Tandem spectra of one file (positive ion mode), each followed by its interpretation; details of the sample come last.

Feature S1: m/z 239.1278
> 90.9771  5
> 91.0546  2
> 93.0702  3
> 121.0650  16 "C8H9O+"
> 123.0807  3
> 149.0598  6 "C9H9O2+"
> 165.0910  2
> 167.0702  11 "C9H11O3+"
> 175.1118  4 "C12H15O+"
> 179.1066  100 "C11H15O2+"
> 203.1068  9 "C13H15O2+"
> 221.1168  17 "C13H17O3+"
> 239.1277  3 "C13H19O4+ precursor"
-> Ion C13H19O4+, likely [M+H]+ of C13H18O4; structure open. Estimated probability 0.82. Retention 3.9 min.

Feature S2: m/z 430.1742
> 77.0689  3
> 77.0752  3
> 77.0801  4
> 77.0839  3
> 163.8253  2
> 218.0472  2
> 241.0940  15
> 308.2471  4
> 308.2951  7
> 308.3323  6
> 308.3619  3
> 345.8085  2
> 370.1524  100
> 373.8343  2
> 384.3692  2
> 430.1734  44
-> Not annotated. Retention 4.1 min.

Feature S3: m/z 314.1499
> 77.0730  2
> 77.0783  3
> 77.0830  3
> 77.0868  3
> 82.0657  9 "C5H8N+"
> 90.9770  4
> 112.0757  8 "C6H10NO+"
> 152.0704  5 "C8H10NO2+"
> 174.0542  3
> 177.0658  4
> 187.0874  2
> 199.1229  13 "C13H15N2+"
> 227.0836  3
> 227.1178  40 "C14H15N2O+"
> 255.1125  100 "C15H15N2O2+"
> 272.1147  2
> 272.1394  13 "C15H18N3O2+"
> 296.1383  5 "C17H18N3O2+"
> 308.2886  4
> 308.3273  7
> 308.3582  4
> 314.1487  12 "C17H20N3O3+ precursor"
-> Ion C17H20N3O3+, likely [M+H]+ of C17H19N3O3; structure open. Estimated probability 0.70. Retention 4.3 min.

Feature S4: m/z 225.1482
> 113.9640  8
> 114.9659  2
> 123.0807  8 "C8H11O+"
> 137.0962  2
> 141.9584  5
> 142.9607  4
> 151.0753  100 "C9H11O2+"
> 156.9756  3
> 159.9688  4
> 160.9717  5
> 165.0910  14 "C10H13O2+"
> 179.1430  3
> 207.1379  92 "C13H19O2+"
> 225.1479  5 "C13H21O3+ precursor"
-> Ion C13H21O3+, likely [M+H]+ of C13H20O3; structure open. Estimated probability 0.94. Retention 5.1 min.

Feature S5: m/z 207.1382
> 91.0546  6 "C7H7+"
> 95.0858  3
> 97.9918  39
> 105.0700  7 "C8H9+"
> 107.0858  10 "C8H11+"
> 109.0650  4
> 115.9642  5
> 116.0021  14
> 122.0306  6
> 123.0807  10 "C8H11O+"
> 134.0487  7
> 137.0598  31 "C8H9O2+"
> 137.0959  4
> 143.0541  11
> 151.0753  100 "C9H11O2+"
> 152.0595  10
> 165.0910  28 "C10H13O2+"
> 166.0699  6
> 175.0747  3
> 179.1425  10 "C12H19O+"
> 193.1223  32 "C12H17O2+"
> 207.1378  100 "C13H19O2+ precursor"
-> The ion is C13H19O2+. Estimated probability 0.98. Retention 5.2 min.

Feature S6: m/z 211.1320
> 79.0547  2
> 81.0704  3
> 86.0968  3
> 95.0860  1
> 105.0701  3 "C8H9+"
> 107.0858  6 "C8H11+"
> 109.0650  5 "C7H9O+"
> 109.1015  1
> 123.0805  4 "C8H11O+"
> 123.1169  3 "C9H15+"
> 137.0596  5 "C8H9O2+"
> 151.0753  30 "C9H11O2+"
> 151.1114  1
> 165.1273  9 "C11H17O+"
> 183.1493  2
> 193.1222  66 "C12H17O2+"
> 211.1319  100 "C12H19O3+ precursor"
-> Formula only (level 4): C12H18O3, [M+H]+. Retention 5.4 min.

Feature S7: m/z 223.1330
> 112.9669  3
> 123.0806  10 "C8H11O+"
> 140.9616  3
> 151.0753  100 "C9H11O2+"
> 158.9721  4
> 223.1327  28 "C13H19O3+ precursor"
-> The ion is C13H19O3+. Estimated probability 0.99. Retention 5.4 min.

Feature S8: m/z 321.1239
> 90.9772  17
> 116.0497  8 "C8H6N+"
> 118.0654  10 "C8H8N+"
> 119.0730  17 "C8H9N+•"
> 121.0648  5 "C8H9O+"
> 134.0600  7 "C8H8NO+"
> 146.0602  22 "C9H8NO+"
> 148.0755  17 "C9H10NO+"
> 149.0834  5 "C9H11NO+•"
> 157.0761  10 "C10H9N2+"
> 173.0709  52 "C10H9N2O+"
> 176.0703  6 "C10H10NO2+"
> 185.0712  18 "C11H9N2O+"
> 187.0869  6 "C11H11N2O+"
> 203.0812  17 "C11H11N2O2+"
> 213.0658  6 "C12H9N2O2+"
> 215.0817  12 "C12H11N2O2+"
> 250.1238  6 "C17H16NO+"
> 293.1284  43 "C18H17N2O2+"
> 308.2025  6
> 308.2481  7
> 321.1233  100 "C19H17N2O3+ precursor"
-> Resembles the [M+H]+ spectrum of Piperafizine B (O=c1[nH]c(=Cc2ccccc2)c(=O)[nH]c1=Cc1ccccc1, m/z 291.1128); the precursor differs by +CH2O. 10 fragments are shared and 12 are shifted. So [M+H]+ of C19H16N2O3. The link is tentative. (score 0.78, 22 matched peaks). Retention 6.1 min.

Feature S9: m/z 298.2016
> 151.0754  11 "C9H11O2+"
> 165.1272  4
> 193.1224  100 "C12H17O2+"
-> The ion is C16H28NO4+. Estimated probability 1.00. Retention 6.3 min.

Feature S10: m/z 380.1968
> 118.0652  3
> 187.0863  62 "C11H11N2O+"
> 307.1436  3
> 320.1150  13 "C19H16N2O3+•"
> 335.1385  100 "C20H19N2O3+"
-> Ion C22H26N3O3+, likely [M+H]+ of C22H25N3O3; structure open. Estimated probability 0.89. Retention 6.8 min.

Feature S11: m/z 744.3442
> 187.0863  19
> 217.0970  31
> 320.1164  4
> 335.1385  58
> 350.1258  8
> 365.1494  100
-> Unassigned. Retention 6.8 min.

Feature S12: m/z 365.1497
> 121.0649  3
> 148.0757  12 "C9H10NO+"
> 217.0972  100 "C12H13N2O2+"
> 242.0685  5
> 257.0920  3
> 337.1548  4
> 350.1259  24 "C20H18N2O4+•"
> 365.1494  74 "C21H21N2O4+ precursor"
-> Ion C21H21N2O4+, likely [M+H]+ of C21H20N2O4; structure open. Estimated probability 0.96. Retention 6.8 min.
Ranked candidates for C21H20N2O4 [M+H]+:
COc1ccccc1C=c1[nH]c(=O)c(=Cc2ccccc2OC)n(C)c1=O, p=0.08
Nocazine G, COc1ccc(C=c2c(OC)nc(=Cc3ccc(O)cc3)c(=O)n2C)cc1, p=0.06
COc1ccc(C=c2[nH]c(=O)c(=Cc3ccc(OC)cc3)nc2OC)cc1 (in silico), p=0.04
COc1ccc(C=c2nc(O)c(=Cc3ccc(OC)cc3)n(C)c2=O)cc1 (in silico), p=0.03
other, p=0.79

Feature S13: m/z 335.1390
> 118.0653  7 "C8H8N+"
> 187.0865  100 "C11H11N2O+"
> 307.1437  4 "C19H19N2O2+"
> 320.1153  13 "C19H16N2O3+•"
> 335.1388  62 "C20H19N2O3+ precursor"
-> The ion is C20H19N2O3+. Estimated probability 0.96. Retention 6.8 min.

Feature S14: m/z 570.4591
> 77.0611  6
> 77.0648  5
> 85.1020  3
> 87.0445  5 "C4H7O2+"
> 89.0602  100 "C4H9O2+"
> 130.0859  4
> 133.0860  62 "C6H13O3+"
> 177.1120  23 "C8H17O4+"
> 210.8639  3
> 221.1395  5 "C10H21O5+"
> 283.1740  5 "C12H27O7+"
> 308.1464  4
> 308.2234  5 "C18H30NO3+"
> 308.2544  9
> 308.2840  4
> 371.2281  30 "C16H35O9+"
-> Ion C29H64NO9+, likely [M+NH4]+ of C29H60O9; structure open. Class: Organooxygen compounds. Estimated probability 0.94. Retention 7.0 min.
Ranked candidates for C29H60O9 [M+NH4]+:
CCCCCCCCCCCC(C)OCCOCCOCCOCCOCCOCCOCCOCCO, p=0.26
CCCCCCCCCCCCCOCCOCCOCCOCCOCCOCCOCCOCCO, p=0.14
CCCCCCCCCCC(CC)OCCOCCOCCOCCOCCOCCOCCOCCO (in silico), p=0.04
CCCCCCC(CCCCCC)OCCOCCOCCOCCOCCOCCOCCOCCO (in silico), p=0.03
other, p=0.53

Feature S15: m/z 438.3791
> 77.0576  5
> 77.0616  6
> 85.1015  11 "C6H13+"
> 89.0602  100
> 99.1272  3
> 133.0860  76
> 148.1700  3
> 149.0235  11
> 150.0262  5
> 150.9065  4
> 151.0963  7 "C6H15O4+"
> 177.1121  10
> 184.8895  4
> 195.1224  6 "C8H19O5+"
> 219.2066  3
> 239.1488  77 "C10H23O6+"
> 249.0548  7
> 308.2246  8
> 308.2573  7
> 315.0838  5
> 370.3777  4
> 421.3537  7 "C23H49O6+"
-> Ion C23H52NO6+, likely [M+NH4]+ of C23H48O6; structure open. Class: Organooxygen compounds. Estimated probability 0.94. Retention 7.1 min.
Ranked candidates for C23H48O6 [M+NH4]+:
2-[2-[2-[2-(2-tridecoxyethoxy)ethoxy]ethoxy]ethoxy]ethanol, CCCCCCCCCCCCCOCCOCCOCCOCCOCCO, p=0.30
other, p=0.70

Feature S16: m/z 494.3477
> 81.0704  2
> 83.0498  3
> 85.0652  3
> 85.1017  11 "C6H13+"
> 93.0703  3
> 95.0859  4 "C7H11+"
> 97.0652  3
> 111.1172  2
> 121.1015  11 "C9H13+"
> 139.1117  100 "C9H15O+"
> 149.0233  34 "C8H5O3+"
> 150.0267  9
> 151.0282  3
> 157.1220  5 "C9H17O2+"
> 167.0337  4
> 308.1483  2
-> The ion is C28H48NO6+. Estimated probability 0.98. Retention 7.1 min.

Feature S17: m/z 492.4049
> 85.1017  14 "C6H13+"
> 149.0233  100 "C8H5O3+"
> 167.0338  24 "C8H7O4+"
> 269.1538  2
> 325.2161  2
-> Ion C30H54NO4+, likely [M+NH4]+ of C30H50O4; structure open. Class: Benzene and substituted derivatives. Estimated probability 0.92. Retention 7.2 min.
Ranked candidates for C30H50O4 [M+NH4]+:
Diundecyl phthalate, CCCCCCCCCCCOC(=O)c1ccccc1C(=O)OCCCCCCCCCCC, p=0.04
bis(9-methyldecyl) benzene-1,4-dicarboxylate, CC(C)CCCCCCCCOC(=O)c1ccc(C(=O)OCCCCCCCCC(C)C)cc1, p=0.03
CCCCCCCCCCCCOC(=O)c1ccc(C(=O)OCCCCCCCCCC)cc1 (in silico), p=0.03
other, p=0.90

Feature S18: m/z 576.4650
> 77.0061  5 "C2H5OS+"
> 83.0861  4 "C6H11+"
> 85.1018  13 "C6H13+"
> 97.1017  10 "C7H13+"
> 105.0009  100 "C3H5O2S+"
> 111.1171  10 "C8H15+"
> 123.0113  6 "C3H7O3S+"
> 273.1890  6 "C15H29O2S+"
> 291.1976  6
> 345.2103  13
> 531.4055  9
-> Ion C32H66NO5S+, likely [M+NH4]+ of C32H62O5S; structure open. Class: Carboxylic acids and derivatives. Estimated probability 0.94. Retention 7.2 min.

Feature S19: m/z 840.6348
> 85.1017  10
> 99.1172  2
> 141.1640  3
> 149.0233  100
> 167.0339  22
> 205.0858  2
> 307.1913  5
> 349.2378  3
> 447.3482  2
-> No annotation. Retention 7.3 min.

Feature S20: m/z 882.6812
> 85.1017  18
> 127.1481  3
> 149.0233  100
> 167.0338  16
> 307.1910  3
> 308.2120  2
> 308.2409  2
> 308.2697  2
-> Unknown. Retention 7.3 min.

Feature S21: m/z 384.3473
> 81.0705  14 "C6H9+"
> 83.0861  22 "C6H11+"
> 85.1018  7 "C6H13+"
> 93.0702  6 "C7H9+"
> 95.0860  17 "C7H11+"
> 97.0652  5 "C6H9O+"
> 97.1016  25 "C7H13+"
> 100.0762  8 "C5H10NO+"
> 107.0860  8 "C8H11+"
> 109.1015  13 "C8H13+"
> 111.0807  7 "C7H11O+"
> 111.1169  14 "C8H15+"
> 114.0917  10 "C6H12NO+"
> 121.1012  9 "C9H13+"
> 123.1171  7 "C9H15+"
> 125.1327  6 "C9H17+"
> 135.1167  13 "C10H15+"
> 149.1325  10 "C11H17+"
> 163.1478  6 "C12H19+"
> 303.3043  23 "C22H39+"
> 321.3151  29 "C22H41O+"
> 338.3415  100 "C22H44NO+"
-> Ion C23H46NO3+, likely [M+H]+ of C23H45NO3; structure open. Estimated probability 0.98. Retention 7.4 min.
Ranked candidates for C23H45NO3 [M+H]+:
23-amino-23-oxotricosanoic acid, NC(=O)CCCCCCCCCCCCCCCCCCCCCC(=O)O, p=0.14
other, p=0.86

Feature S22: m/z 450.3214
> 77.0293  4
> 77.0333  4
> 80.9482  4
> 81.0705  15 "C6H9+"
> 83.0860  4 "C6H11+"
> 85.0654  5 "C5H9O+"
> 85.1017  52 "C6H13+"
> 87.0443  2
> 95.0862  3
> 97.1015  4 "C7H13+"
> 123.1170  70 "C9H15+"
> 127.1482  7 "C9H19+"
> 130.0563  2
> 141.1274  76 "C9H17O+"
> 142.8367  2
> 149.0233  100 "C8H5O3+"
> 167.0336  4
> 308.1114  5
> 308.1447  5
-> Ion C26H44NO5+, likely [M+NH4]+ of C26H40O5; structure open. Class: Benzene and substituted derivatives. Estimated probability 0.95. Retention 7.5 min.

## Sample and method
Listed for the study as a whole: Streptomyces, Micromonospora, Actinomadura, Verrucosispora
Instrument: Q Exactive
This injection: extract: ethyl acetate; medium: medium A1; time: 7 days; method: Q Exactive, C18, positive mode; strain: PTE-047; material: bacterial culture crude extract
Title: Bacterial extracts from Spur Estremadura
